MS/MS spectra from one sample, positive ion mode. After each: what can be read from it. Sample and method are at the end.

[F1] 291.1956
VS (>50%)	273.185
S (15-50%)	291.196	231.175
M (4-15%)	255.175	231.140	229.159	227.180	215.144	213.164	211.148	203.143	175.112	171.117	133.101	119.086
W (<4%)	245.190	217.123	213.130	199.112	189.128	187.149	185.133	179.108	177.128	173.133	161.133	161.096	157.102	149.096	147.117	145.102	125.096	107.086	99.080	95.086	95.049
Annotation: Ion C18H27O3+, likely [M+H]+ of C18H26O3; structure open. Estimated probability 0.97. Observed at 9.0 min.
Peaks: 291.196: precursor; 273.185: C18H25O2+ (loss of H2O); 255.175: C18H23O+ (loss of 2 H2O); 231.175: C16H23O+ (loss of C2H4O2); 229.159: C16H21O+ (loss of C2H6O2); 227.180: C17H23+ (loss of CH2O2 + H2O); 215.144: C15H19O+ (loss of C3H8O2); 213.164: C16H21+ (loss of C2H6O3); 211.148: C16H19+ (loss of C2H8O3); 203.143: C14H19O+ (loss of C4H8O2); 175.112: C12H15O+ (loss of C6H12O2); 171.117: C13H15+ (loss of C5H12O3); 133.101: C10H13+ (loss of C8H14O3); 119.086: C9H11+ (loss of C9H16O3)

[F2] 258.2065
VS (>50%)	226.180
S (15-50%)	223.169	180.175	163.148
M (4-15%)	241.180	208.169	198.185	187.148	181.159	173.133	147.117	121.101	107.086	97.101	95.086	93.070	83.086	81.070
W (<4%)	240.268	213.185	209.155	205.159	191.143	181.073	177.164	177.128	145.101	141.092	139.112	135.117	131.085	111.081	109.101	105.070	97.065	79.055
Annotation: The ion is C14H28NO3+. Estimated probability 1.00. Observed at 9.0 min.
Peaks: 241.180: C14H25O3+ (loss of NH3); 226.180: C13H24NO2+ (loss of CH4O); 223.169: C14H23O2+ (loss of H2O + NH3); 208.169: C13H22NO+ (loss of CH6O2); 198.185: C12H24NO+ (loss of C2H4O2); 187.148: C14H19+ (loss of H9NO3); 181.159: C12H21O+ (loss of C2H7NO2); 180.175: C12H22N+ (loss of C2H6O3); 173.133: C13H17+ (loss of CH11NO3); 163.148: C12H19+ (loss of C2H9NO3); 147.117: C11H15+ (loss of C3H13NO3); 121.101: C9H13+ (loss of C5H15NO3); 107.086: C8H11+ (loss of C6H17NO3); 97.101: C7H13+ (loss of C7H15NO3); 95.086: C7H11+ (loss of C7H17NO3); 93.070: C7H9+ (loss of C7H19NO3); 83.086: C6H11+ (loss of C8H17NO3); 81.070: C6H9+ (loss of C8H19NO3)

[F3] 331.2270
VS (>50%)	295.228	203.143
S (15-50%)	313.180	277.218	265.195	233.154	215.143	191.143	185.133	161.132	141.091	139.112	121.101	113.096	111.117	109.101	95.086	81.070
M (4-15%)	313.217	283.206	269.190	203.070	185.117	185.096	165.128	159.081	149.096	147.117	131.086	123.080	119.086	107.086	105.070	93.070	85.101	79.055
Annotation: The ion is C21H31O3+. Estimated probability 0.99. Observed at 8.9 min.
Peaks: 313.217: C21H29O2+ (loss of H2O); 283.206: C20H27O+ (loss of CH4O2); 277.218: C18H29O2+ (loss of C3H2O); 269.190: C19H25O+ (loss of C2H6O2); 265.195: C20H25+ (loss of CH6O3); 233.154: C15H21O2+ (loss of C6H10O); 215.143: C15H19O+ (loss of C6H12O2); 203.143: C14H19O+ (loss of C7H12O2); 203.070: C12H11O3+ (loss of C9H20); 191.143: C13H19O+ (loss of C8H12O2); 185.133: C14H17+ (loss of C7H14O3); 185.117: C10H17O3+ (loss of C11H14); 185.096: C13H13O+ (loss of C8H18O2); 165.128: C11H17O+ (loss of C10H14O2); 161.132: C12H17+ (loss of C9H14O3); 159.081: C11H11O+ (loss of C10H20O2); 149.096: C10H13O+ (loss of C11H18O2); 147.117: C11H15+ (loss of C10H16O3); 141.091: C8H13O2+ (loss of C13H18O); 139.112: C9H15O+ (loss of C12H16O2); 131.086: C10H11+; 123.080: C8H11O+; 121.101: C9H13+; 119.086: C9H11+; 113.096: C7H13O+; 111.117: C8H15+; 109.101: C8H13+; 107.086: C8H11+; 105.070: C8H9+; 95.086: C7H11+; 93.070: C7H9+; 85.101: C6H13+; 81.070: C6H9+; 79.055: C6H7+

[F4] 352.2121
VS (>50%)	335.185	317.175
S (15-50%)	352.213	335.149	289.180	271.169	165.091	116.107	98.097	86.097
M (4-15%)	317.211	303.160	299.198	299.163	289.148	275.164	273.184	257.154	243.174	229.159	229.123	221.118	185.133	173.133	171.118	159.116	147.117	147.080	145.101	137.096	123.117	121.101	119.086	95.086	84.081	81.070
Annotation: The ion is C19H30NO5+. Estimated probability 1.00. Observed at 8.6 min.
Peaks: 352.213: precursor; 335.185: C19H27O5+ (loss of NH3); 317.175: C19H25O4+ (loss of H2O + NH3); 303.160: C18H23O4+ (loss of CH7NO); 289.180: C18H25O3+ (loss of CH5NO2); 275.164: C17H23O3+ (loss of C2H7NO2); 271.169: C18H23O2+ (loss of CH7NO3); 257.154: C17H21O2+ (loss of C2H9NO3); 243.174: C17H23O+ (loss of C2H7NO4); 229.159: C16H21O+ (loss of C3H9NO4); 221.118: C13H17O3+ (loss of C6H13NO2); 185.133: C14H17+ (loss of C5H13NO5); 173.133: C13H17+ (loss of C6H13NO5); 171.118: C13H15+ (loss of C6H15NO5); 165.091: C10H13O2+ (loss of C9H17NO3); 159.116: C12H15+ (loss of C7H15NO5); 147.117: C11H15+; 147.080: C10H11O+; 145.101: C11H13+; 137.096: C9H13O+; 123.117: C9H15+; 121.101: C9H13+; 119.086: C9H11+; 95.086: C7H11+; 81.070: C6H9+

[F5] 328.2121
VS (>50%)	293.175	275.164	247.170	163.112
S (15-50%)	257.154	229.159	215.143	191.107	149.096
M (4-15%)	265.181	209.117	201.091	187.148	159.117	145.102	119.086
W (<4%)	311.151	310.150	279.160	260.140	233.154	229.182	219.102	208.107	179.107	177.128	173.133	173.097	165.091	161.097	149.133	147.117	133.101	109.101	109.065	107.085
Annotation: Ion C17H30NO5+, likely [M+NH4]+ of C17H26O5; structure open. Estimated probability 0.94. Observed at 8.7 min.
Peaks: 293.175: C17H25O4+ (loss of H2O + NH3); 275.164: C17H23O3+ (loss of 2 H2O + NH3); 265.181: C16H25O3+ (loss of CH5NO2); 257.154: C17H21O2+ (loss of H9NO3); 247.170: C16H23O2+ (loss of CH7NO3); 229.159: C16H21O+ (loss of CH9NO4); 215.143: C15H19O+ (loss of C2H11NO4); 209.117: C12H17O3+ (loss of C5H13NO2); 187.148: C14H19+ (loss of C3H11NO5); 163.112: C11H15O+ (loss of C6H15NO4); 159.117: C12H15+ (loss of C5H15NO5); 149.096: C10H13O+ (loss of C7H17NO4); 145.102: C11H13+ (loss of C6H17NO5); 119.086: C9H11+

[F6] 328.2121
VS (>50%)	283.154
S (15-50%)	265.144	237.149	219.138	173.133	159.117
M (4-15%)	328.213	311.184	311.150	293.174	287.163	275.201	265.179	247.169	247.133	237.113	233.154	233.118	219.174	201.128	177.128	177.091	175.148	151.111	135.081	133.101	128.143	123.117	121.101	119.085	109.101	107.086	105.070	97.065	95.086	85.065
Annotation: The ion is C17H30NO5+. Estimated probability 0.99. Observed at 8.3 min.
Peaks: 328.213: precursor; 283.154: C15H23O5+ (loss of C2H7N); 265.144: C15H21O4+ (loss of C2H9NO); 247.169: C16H23O2+ (loss of CH7NO3); 247.133: C15H19O3+ (loss of C2H11NO2); 237.149: C14H21O3+ (loss of C3H9NO2); 233.154: C15H21O2+ (loss of C2H9NO3); 233.118: C14H17O3+ (loss of C3H13NO2); 219.174: C15H23O+ (loss of C2H7NO4); 219.138: C14H19O2+ (loss of C3H11NO3); 201.128: C14H17O+ (loss of C3H13NO4); 177.128: C12H17O+ (loss of C5H13NO4); 177.091: C11H13O2+ (loss of C6H17NO3); 175.148: C13H19+ (loss of C4H11NO5); 173.133: C13H17+ (loss of C4H13NO5); 159.117: C12H15+ (loss of C5H15NO5); 151.111: C10H15O+ (loss of C7H15NO4); 135.081: C9H11O+ (loss of C8H19NO4); 133.101: C10H13+ (loss of C7H17NO5); 123.117: C9H15+; 121.101: C9H13+; 119.085: C9H11+; 109.101: C8H13+; 107.086: C8H11+; 105.070: C8H9+; 97.065: C6H9O+; 95.086: C7H11+; 85.065: C5H9O+

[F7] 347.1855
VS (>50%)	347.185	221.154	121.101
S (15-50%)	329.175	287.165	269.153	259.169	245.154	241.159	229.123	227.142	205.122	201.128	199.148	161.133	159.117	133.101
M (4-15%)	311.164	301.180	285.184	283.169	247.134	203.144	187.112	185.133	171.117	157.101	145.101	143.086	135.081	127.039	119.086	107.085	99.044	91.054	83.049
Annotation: The ion is C20H27O5+. Estimated probability 1.00. Observed at 8.5 min.
Peaks: 347.185: precursor; 329.175: C20H25O4+ (loss of H2O); 301.180: C19H25O3+ (loss of CH2O2); 287.165: C18H23O3+ (loss of C2H4O2); 285.184: C19H25O2+ (loss of CH2O3); 269.153: C18H21O2+ (loss of C2H6O3); 259.169: C17H23O2+ (loss of C3H4O3); 247.134: C15H19O3+ (loss of C5H8O2); 245.154: C16H21O2+ (loss of C4H6O3); 241.159: C17H21O+ (loss of C3H6O4); 229.123: C15H17O2+ (loss of C5H10O3); 227.142: C16H19O+ (loss of C4H8O4); 221.154: C14H21O2+ (loss of C6H6O3); 205.122: C13H17O2+ (loss of C7H10O3); 203.144: C14H19O+ (loss of C6H8O4); 201.128: C14H17O+ (loss of C6H10O4); 199.148: C15H19+ (loss of C5H8O5); 187.112: C13H15O+ (loss of C7H12O4); 185.133: C14H17+ (loss of C6H10O5); 171.117: C13H15+ (loss of C7H12O5); 161.133: C12H17+ (loss of C8H10O5); 159.117: C12H15+ (loss of C8H12O5); 157.101: C12H13+ (loss of C8H14O5); 145.101: C11H13+; 143.086: C11H11+; 135.081: C9H11O+; 133.101: C10H13+; 127.039: C6H7O3+; 121.101: C9H13+; 119.086: C9H11+; 107.085: C8H11+; 99.044: C5H7O2+; 91.054: C7H7+; 83.049: C5H7O+

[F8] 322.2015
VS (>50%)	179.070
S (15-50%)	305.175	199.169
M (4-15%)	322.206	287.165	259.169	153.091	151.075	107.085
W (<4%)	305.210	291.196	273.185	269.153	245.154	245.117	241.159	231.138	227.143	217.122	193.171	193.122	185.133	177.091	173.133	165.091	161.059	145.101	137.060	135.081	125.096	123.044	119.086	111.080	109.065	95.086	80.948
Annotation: Ion C18H28NO4+, likely [M+NH4]+ of C18H24O4; structure open. Estimated probability 0.93. Observed at 9.0 min.
Peaks: 305.175: C18H25O4+ (loss of NH3); 287.165: C18H23O3+ (loss of H2O + NH3); 259.169: C17H23O2+ (loss of CH5NO2); 199.169: C12H23O2+ (loss of C6H5NO2); 179.070: C10H11O3+ (loss of C8H17NO); 153.091: C9H13O2+ (loss of C9H15NO2); 151.075: C9H11O2+ (loss of C9H17NO2); 107.085: C8H11+

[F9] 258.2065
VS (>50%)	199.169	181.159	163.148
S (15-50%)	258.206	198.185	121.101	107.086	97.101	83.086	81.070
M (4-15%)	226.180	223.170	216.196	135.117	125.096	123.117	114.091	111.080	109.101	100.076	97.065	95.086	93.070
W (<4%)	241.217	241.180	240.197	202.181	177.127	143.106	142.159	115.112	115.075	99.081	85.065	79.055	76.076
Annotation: The ion is C14H28NO3+. Estimated probability 1.00. Observed at 8.8 min.
Peaks: 258.206: precursor; 226.180: C13H24NO2+ (loss of CH4O); 223.170: C14H23O2+ (loss of H2O + NH3); 216.196: C12H26NO2+ (loss of C2H2O); 199.169: C12H23O2+ (loss of C2H5NO); 198.185: C12H24NO+ (loss of C2H4O2); 181.159: C12H21O+ (loss of C2H7NO2); 163.148: C12H19+ (loss of C2H9NO3); 135.117: C10H15+ (loss of C4H13NO3); 125.096: C8H13O+ (loss of C6H15NO2); 123.117: C9H15+ (loss of C5H13NO3); 121.101: C9H13+ (loss of C5H15NO3); 114.091: C6H12NO+ (loss of C8H16O2); 111.080: C7H11O+ (loss of C7H17NO2); 109.101: C8H13+ (loss of C6H15NO3); 107.086: C8H11+ (loss of C6H17NO3); 100.076: C5H10NO+ (loss of C9H18O2); 97.101: C7H13+ (loss of C7H15NO3); 97.065: C6H9O+ (loss of C8H19NO2); 95.086: C7H11+ (loss of C7H17NO3); 93.070: C7H9+ (loss of C7H19NO3); 83.086: C6H11+ (loss of C8H17NO3); 81.070: C6H9+ (loss of C8H19NO3)

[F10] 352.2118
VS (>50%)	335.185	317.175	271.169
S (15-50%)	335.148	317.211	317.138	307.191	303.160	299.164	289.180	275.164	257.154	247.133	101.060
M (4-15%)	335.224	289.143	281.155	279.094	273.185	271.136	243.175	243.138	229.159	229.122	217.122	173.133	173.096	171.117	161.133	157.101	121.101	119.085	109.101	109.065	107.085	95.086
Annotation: Ion C19H30NO5+, likely [M+NH4]+ of C19H26O5; structure open. Estimated probability 0.96. Observed at 8.3 min.
Peaks: 335.185: C19H27O5+ (loss of NH3); 317.175: C19H25O4+ (loss of H2O + NH3); 307.191: C18H27O4+ (loss of CH3NO); 303.160: C18H23O4+ (loss of CH7NO); 299.164: C19H23O3+ (loss of 2 H2O + NH3); 289.180: C18H25O3+ (loss of CH5NO2); 289.143: C17H21O4+ (loss of C2H9NO); 275.164: C17H23O3+ (loss of C2H7NO2); 273.185: C18H25O2+ (loss of CH5NO3); 271.169: C18H23O2+ (loss of CH7NO3); 257.154: C17H21O2+ (loss of C2H9NO3); 247.133: C15H19O3+ (loss of C4H11NO2); 243.175: C17H23O+ (loss of C2H7NO4); 243.138: C16H19O2+ (loss of C3H11NO3); 229.159: C16H21O+ (loss of C3H9NO4); 217.122: C14H17O2+ (loss of C5H13NO3); 173.133: C13H17+ (loss of C6H13NO5); 173.096: C12H13O+ (loss of C7H17NO4); 171.117: C13H15+ (loss of C6H15NO5); 161.133: C12H17+ (loss of C7H13NO5); 157.101: C12H13+ (loss of C7H17NO5); 121.101: C9H13+; 119.085: C9H11+; 109.101: C8H13+; 109.065: C7H9O+; 107.085: C8H11+; 101.060: C5H9O2+; 95.086: C7H11+

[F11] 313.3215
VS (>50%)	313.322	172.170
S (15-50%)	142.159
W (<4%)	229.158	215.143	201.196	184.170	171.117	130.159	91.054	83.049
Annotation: Ion C19H41N2O+, likely [M+H]+ of C19H40N2O; structure open. Class: Carboxylic acids and derivatives. Estimated probability 1.00. Observed at 9.0 min.
Ranked candidates for C19H40N2O [M+H]+: CCCCCCCCNCCC(=O)NCCCCCCCC (in silico) 0.10; something else 0.90
Peaks: 313.322: precursor; 172.170: C10H22NO+ (loss of C9H19N); 142.159: C9H20N+ (loss of C10H21NO)

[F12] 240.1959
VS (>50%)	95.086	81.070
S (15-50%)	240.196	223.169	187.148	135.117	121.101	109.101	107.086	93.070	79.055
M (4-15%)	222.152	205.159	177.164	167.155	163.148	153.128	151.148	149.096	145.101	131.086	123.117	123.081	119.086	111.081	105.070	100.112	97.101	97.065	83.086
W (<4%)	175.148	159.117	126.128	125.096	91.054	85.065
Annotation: The ion is C14H26NO2+. Estimated probability 0.99. Observed at 8.8 min.
Peaks: 240.196: precursor; 223.169: C14H23O2+ (loss of NH3); 205.159: C14H21O+ (loss of H2O + NH3); 187.148: C14H19+ (loss of 2 H2O + NH3); 177.164: C13H21+ (loss of CH5NO2); 163.148: C12H19+ (loss of C2H7NO2); 153.128: C10H17O+ (loss of C4H9NO); 151.148: C11H19+ (loss of C3H7NO2); 145.101: C11H13+ (loss of C3H13NO2); 135.117: C10H15+ (loss of C4H11NO2); 131.086: C10H11+ (loss of C4H15NO2); 123.117: C9H15+ (loss of C5H11NO2); 123.081: C8H11O+ (loss of C6H15NO); 121.101: C9H13+ (loss of C5H13NO2); 119.086: C9H11+ (loss of C5H15NO2); 111.081: C7H11O+ (loss of C7H15NO); 109.101: C8H13+ (loss of C6H13NO2); 107.086: C8H11+ (loss of C6H15NO2); 105.070: C8H9+ (loss of C6H17NO2); 97.101: C7H13+ (loss of C7H13NO2); 97.065: C6H9O+ (loss of C8H17NO); 95.086: C7H11+ (loss of C7H15NO2); 93.070: C7H9+ (loss of C7H17NO2); 83.086: C6H11+ (loss of C8H15NO2); 81.070: C6H9+ (loss of C8H17NO2); 79.055: C6H7+ (loss of C8H19NO2)

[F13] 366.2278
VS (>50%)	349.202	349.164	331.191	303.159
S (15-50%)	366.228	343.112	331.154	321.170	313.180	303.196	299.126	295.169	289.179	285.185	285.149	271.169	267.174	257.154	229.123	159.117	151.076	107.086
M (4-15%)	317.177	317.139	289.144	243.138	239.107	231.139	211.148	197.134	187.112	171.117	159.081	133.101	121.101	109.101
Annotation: Ion C20H32NO5+, likely [M+NH4]+ of C20H28O5; structure open. Estimated probability 0.96. Observed at 8.5 min.
Peaks: 366.228: precursor; 349.202: C20H29O5+ (loss of NH3); 331.191: C20H27O4+ (loss of H2O + NH3); 321.170: C18H25O5+ (loss of C2H7N); 313.180: C20H25O3+ (loss of 2 H2O + NH3); 303.196: C19H27O3+ (loss of CH5NO2); 303.159: C18H23O4+ (loss of C2H9NO); 295.169: C20H23O2+ (loss of H9NO3); 289.179: C18H25O3+ (loss of C2H7NO2); 289.144: C17H21O4+ (loss of C3H11NO); 285.185: C19H25O2+ (loss of CH7NO3); 285.149: C18H21O3+ (loss of C2H11NO2); 271.169: C18H23O2+ (loss of C2H9NO3); 267.174: C19H23O+ (loss of CH9NO4); 257.154: C17H21O2+ (loss of C3H11NO3); 231.139: C15H19O2+ (loss of C5H13NO3); 187.112: C13H15O+ (loss of C7H17NO4); 171.117: C13H15+ (loss of C7H17NO5); 159.117: C12H15+; 159.081: C11H11O+; 151.076: C9H11O2+; 133.101: C10H13+; 121.101: C9H13+; 109.101: C8H13+; 107.086: C8H11+

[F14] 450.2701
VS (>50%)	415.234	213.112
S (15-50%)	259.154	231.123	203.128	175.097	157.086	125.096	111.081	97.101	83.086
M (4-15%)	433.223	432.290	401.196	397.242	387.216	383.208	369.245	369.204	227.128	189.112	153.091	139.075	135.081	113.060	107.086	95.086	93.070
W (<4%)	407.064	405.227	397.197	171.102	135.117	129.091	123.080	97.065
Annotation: Ion C21H40NO9+, likely [M+NH4]+ of C21H36O9; structure open. Estimated probability 0.98. Observed at 8.8 min.
Peaks: 415.234: C21H35O8+ (loss of H2O + NH3); 383.208: C20H31O7+ (loss of CH9NO2); 259.154: C13H23O5+ (loss of C8H17NO4); 231.123: C11H19O5+; 227.128: C12H19O4+; 213.112: C11H17O4+; 203.128: C10H19O4+; 189.112: C9H17O4+; 175.097: C8H15O4+; 157.086: C8H13O3+; 153.091: C9H13O2+; 139.075: C8H11O2+; 135.081: C9H11O+; 125.096: C8H13O+; 113.060: C6H9O2+; 111.081: C7H11O+; 107.086: C8H11+; 97.101: C7H13+; 95.086: C7H11+; 93.070: C7H9+; 83.086: C6H11+

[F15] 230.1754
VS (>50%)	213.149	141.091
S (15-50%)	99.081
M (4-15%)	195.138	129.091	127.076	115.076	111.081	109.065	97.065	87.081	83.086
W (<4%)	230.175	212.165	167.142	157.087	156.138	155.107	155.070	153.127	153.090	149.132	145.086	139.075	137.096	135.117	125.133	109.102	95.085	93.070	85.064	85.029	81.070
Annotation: Ion C12H24NO3+, likely [M+NH4]+ of C12H20O3; structure open. Estimated probability 0.94. Observed at 8.6 min.
Peaks: 230.175: precursor; 213.149: C12H21O3+ (loss of NH3); 195.138: C12H19O2+ (loss of H2O + NH3); 141.091: C8H13O2+ (loss of C4H11NO); 129.091: C7H13O2+ (loss of C5H11NO); 127.076: C7H11O2+ (loss of C5H13NO); 115.076: C6H11O2+ (loss of C6H13NO); 111.081: C7H11O+ (loss of C5H13NO2); 109.065: C7H9O+ (loss of C5H15NO2); 99.081: C6H11O+ (loss of C6H13NO2); 97.065: C6H9O+ (loss of C6H15NO2); 87.081: C5H11O+ (loss of C7H13NO2); 83.086: C6H11+ (loss of C6H13NO3)

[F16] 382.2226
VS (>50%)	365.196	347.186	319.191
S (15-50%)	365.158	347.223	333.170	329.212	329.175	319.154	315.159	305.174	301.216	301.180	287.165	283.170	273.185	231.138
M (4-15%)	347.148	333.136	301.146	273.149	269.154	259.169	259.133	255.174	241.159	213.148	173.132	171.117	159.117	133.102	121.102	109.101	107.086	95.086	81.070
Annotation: Ion C20H32NO6+, likely [M+NH4]+ of C20H28O6; structure open. Estimated probability 0.95. Observed at 8.5 min.
Peaks: 365.196: C20H29O6+ (loss of NH3); 347.186: C20H27O5+ (loss of H2O + NH3); 333.170: C19H25O5+ (loss of CH7NO); 329.175: C20H25O4+ (loss of 2 H2O + NH3); 319.191: C19H27O4+ (loss of CH5NO2); 319.154: C18H23O5+ (loss of C2H9NO); 315.159: C19H23O4+ (loss of CH9NO2); 301.180: C19H25O3+ (loss of CH7NO3); 287.165: C18H23O3+ (loss of C2H9NO3); 283.170: C19H23O2+ (loss of CH9NO4); 273.185: C18H25O2+ (loss of C2H7NO4); 273.149: C17H21O3+ (loss of C3H11NO3); 269.154: C18H21O2+ (loss of C2H11NO4); 259.169: C17H23O2+ (loss of C3H9NO4); 255.174: C18H23O+ (loss of C2H9NO5); 241.159: C17H21O+ (loss of C3H11NO5); 231.138: C15H19O2+ (loss of C5H13NO4); 213.148: C12H21O3+ (loss of C8H11NO3); 173.132: C13H17+; 171.117: C13H15+; 159.117: C12H15+; 133.102: C10H13+; 121.102: C9H13+; 109.101: C8H13+; 107.086: C8H11+; 95.086: C7H11+; 81.070: C6H9+

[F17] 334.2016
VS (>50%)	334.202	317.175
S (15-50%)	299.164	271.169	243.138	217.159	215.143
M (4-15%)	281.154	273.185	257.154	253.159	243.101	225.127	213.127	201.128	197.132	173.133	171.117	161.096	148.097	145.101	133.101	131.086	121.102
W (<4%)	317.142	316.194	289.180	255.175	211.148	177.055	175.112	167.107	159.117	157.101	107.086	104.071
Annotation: The ion is C19H28NO4+. Estimated probability 1.00. Observed at 8.6 min.
Peaks: 334.202: precursor; 317.175: C19H25O4+ (loss of NH3); 299.164: C19H23O3+ (loss of H2O + NH3); 281.154: C19H21O2+ (loss of 2 H2O + NH3); 273.185: C18H25O2+ (loss of CH3NO2); 271.169: C18H23O2+ (loss of CH5NO2); 257.154: C17H21O2+ (loss of C2H7NO2); 253.159: C18H21O+ (loss of CH7NO3); 243.138: C16H19O2+ (loss of C3H9NO2); 225.127: C16H17O+ (loss of C3H11NO3); 217.159: C15H21O+ (loss of C4H7NO3); 215.143: C15H19O+ (loss of C4H9NO3); 213.127: C15H17O+ (loss of C4H11NO3); 201.128: C14H17O+ (loss of C5H11NO3); 197.132: C15H17+ (loss of C4H11NO4); 173.133: C13H17+ (loss of C6H11NO4); 171.117: C13H15+ (loss of C6H13NO4); 161.096: C11H13O+ (loss of C8H15NO3); 145.101: C11H13+ (loss of C8H15NO4); 133.101: C10H13+; 131.086: C10H11+; 121.102: C9H13+

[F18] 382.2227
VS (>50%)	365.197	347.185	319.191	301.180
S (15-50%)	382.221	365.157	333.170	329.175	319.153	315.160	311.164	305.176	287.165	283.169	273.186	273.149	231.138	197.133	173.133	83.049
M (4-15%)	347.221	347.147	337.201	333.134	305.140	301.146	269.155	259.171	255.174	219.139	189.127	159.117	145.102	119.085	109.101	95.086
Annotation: Ion C20H32NO6+, likely [M+NH4]+ of C20H28O6; structure open. Estimated probability 0.95. Observed at 8.3 min.
Peaks: 382.221: precursor; 365.197: C20H29O6+ (loss of NH3); 347.185: C20H27O5+ (loss of H2O + NH3); 337.201: C19H29O5+ (loss of CH3NO); 333.170: C19H25O5+ (loss of CH7NO); 329.175: C20H25O4+ (loss of 2 H2O + NH3); 319.191: C19H27O4+ (loss of CH5NO2); 315.160: C19H23O4+ (loss of CH9NO2); 311.164: C20H23O3+ (loss of H9NO3); 305.176: C18H25O4+ (loss of C2H7NO2); 301.180: C19H25O3+ (loss of CH7NO3); 287.165: C18H23O3+ (loss of C2H9NO3); 273.186: C18H25O2+ (loss of C2H7NO4); 273.149: C17H21O3+ (loss of C3H11NO3); 269.155: C18H21O2+ (loss of C2H11NO4); 259.171: C17H23O2+ (loss of C3H9NO4); 255.174: C18H23O+ (loss of C2H9NO5); 231.138: C15H19O2+ (loss of C5H13NO4); 219.139: C14H19O2+ (loss of C6H13NO4); 197.133: C15H17+ (loss of C5H15NO6); 189.127: C13H17O+ (loss of C7H15NO5); 173.133: C13H17+; 159.117: C12H15+; 145.102: C11H13+; 119.085: C9H11+; 109.101: C8H13+; 95.086: C7H11+; 83.049: C5H7O+

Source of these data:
Source given for the study: Ocean Environmental Samples
Instrument: Q Exactive
Sample: method: Q Exactive LC-MS
Study: 220420 PlumesBlooms EnvMetabOrbi
Keywords: Ocean
